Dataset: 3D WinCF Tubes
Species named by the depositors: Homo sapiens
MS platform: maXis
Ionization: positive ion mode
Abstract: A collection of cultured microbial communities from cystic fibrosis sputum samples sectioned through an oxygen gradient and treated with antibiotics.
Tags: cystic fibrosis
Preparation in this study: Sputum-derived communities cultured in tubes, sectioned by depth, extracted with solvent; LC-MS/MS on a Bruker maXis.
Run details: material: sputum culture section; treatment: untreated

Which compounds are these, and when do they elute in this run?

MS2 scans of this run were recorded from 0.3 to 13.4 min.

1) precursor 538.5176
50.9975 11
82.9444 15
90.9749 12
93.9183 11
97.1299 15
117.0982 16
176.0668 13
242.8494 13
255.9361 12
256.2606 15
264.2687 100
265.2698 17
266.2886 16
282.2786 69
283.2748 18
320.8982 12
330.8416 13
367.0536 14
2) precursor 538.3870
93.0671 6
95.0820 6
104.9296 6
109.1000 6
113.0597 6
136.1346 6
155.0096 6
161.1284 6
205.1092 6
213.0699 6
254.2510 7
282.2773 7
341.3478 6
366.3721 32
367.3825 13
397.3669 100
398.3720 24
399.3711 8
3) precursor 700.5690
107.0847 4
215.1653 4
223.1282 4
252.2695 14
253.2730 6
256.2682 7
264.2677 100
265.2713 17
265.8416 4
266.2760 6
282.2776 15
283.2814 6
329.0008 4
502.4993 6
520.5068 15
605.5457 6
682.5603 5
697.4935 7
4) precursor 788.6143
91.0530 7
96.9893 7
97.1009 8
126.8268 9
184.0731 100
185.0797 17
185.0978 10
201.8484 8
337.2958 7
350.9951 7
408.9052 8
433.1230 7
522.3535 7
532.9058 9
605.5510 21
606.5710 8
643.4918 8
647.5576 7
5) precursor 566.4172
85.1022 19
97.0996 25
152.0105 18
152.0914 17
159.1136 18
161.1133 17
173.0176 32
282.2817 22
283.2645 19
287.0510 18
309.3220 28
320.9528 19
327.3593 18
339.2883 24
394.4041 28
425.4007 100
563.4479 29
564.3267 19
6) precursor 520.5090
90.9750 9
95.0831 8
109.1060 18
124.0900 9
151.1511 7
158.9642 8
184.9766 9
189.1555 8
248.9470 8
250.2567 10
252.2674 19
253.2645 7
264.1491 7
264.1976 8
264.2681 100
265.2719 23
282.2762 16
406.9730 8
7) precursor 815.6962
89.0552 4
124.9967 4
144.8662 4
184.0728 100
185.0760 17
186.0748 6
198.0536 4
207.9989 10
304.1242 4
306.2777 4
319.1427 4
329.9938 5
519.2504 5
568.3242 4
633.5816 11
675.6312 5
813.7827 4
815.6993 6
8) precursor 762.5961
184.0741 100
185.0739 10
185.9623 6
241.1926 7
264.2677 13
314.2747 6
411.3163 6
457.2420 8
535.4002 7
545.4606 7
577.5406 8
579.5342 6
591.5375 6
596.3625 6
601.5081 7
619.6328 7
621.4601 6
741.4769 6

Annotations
1 (538.5176): ceramide; Cer 18:1;O2/16:0; C34H67NO3; [M+H]+. Observed at 13.1 min.
Annotated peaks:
- 256.2606 C16H34NO+
- 264.2687 C18H34N+
- 282.2786 C18H36NO+
2 (538.3870): lysophosphatidylethanolamine; LPE 22:0; C27H56NO7P; [M+H]+. Observed at 8.8 min.
Annotated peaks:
- 109.1000 C8H13+
- 113.0597 C6H9O2+
- 155.0096 C3H8O5P+
- 282.2773 C18H36NO+
- 366.3721 C24H48NO+
- 397.3669 C25H49O3+
3 (700.5690): hexosylceramide; HexCer 18:1;O2/16:0; C40H77NO8; [M+H]+. Observed at 10.9 min.
Annotated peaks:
- 252.2695 C17H34N+
- 264.2677 C18H34N+
- 282.2776 C18H36NO+
- 502.4993 C34H64NO+
- 520.5068 C34H66NO2+
- 605.5457 C39H73O4+
- 682.5603 C40H76NO7+
4 (788.6143): Lipid: PC 36:1 (C44H86NO8P, [M+H]+). Observed at 8.0 min.
Annotated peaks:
- 91.0530 C7H7+
- 97.1009 C7H13+
- 184.0731 C5H15NO4P+
- 185.0797 C9H13O4+
- 522.3535 C26H53NO7P+
- 605.5510 C39H73O4+
- 647.5576 C41H75O5+
5 (566.4172): [M+H]+ of LPE 24:0, C29H60NO7P (rule-based lipid annotation). Observed at 10.0 min.
Annotated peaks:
- 85.1022 C6H13+
- 97.0996 C7H13+
- 152.0105 C3H7NO4P+
- 152.0914 C5H14NO4+
- 283.2645 C18H35O2+
- 327.3593 C22H47O+
- 339.2883 C21H39O3+
- 394.4041 C26H52NO+
- 425.4007 C27H53O3+
6 (520.5090): [M+H-H2O]+ of Cer 18:1;O2/16:0, C34H67NO3 (rule-based lipid annotation). Observed at 12.5 min.
Annotated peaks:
- 252.2674 C17H34N+
- 264.2681 C18H34N+
- 282.2762 C18H36NO+
7 (815.6962): Lipid: SM 42:1;O2 (C47H95N2O6P, [M+H]+). Observed at 8.5 min.
Annotated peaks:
- 184.0728 C5H15NO4P+
- 207.9989 C5H7NO6P+
- 815.6993 C47H96N2O6P+ (precursor)
8 (762.5961): [M+H]+ of PC 34:0, C42H84NO8P (rule-based lipid annotation). Observed at 9.3 min.
Annotated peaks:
- 241.1926 C18H25+
- 264.2677 C18H34N+
- 579.5342 C37H71O4+
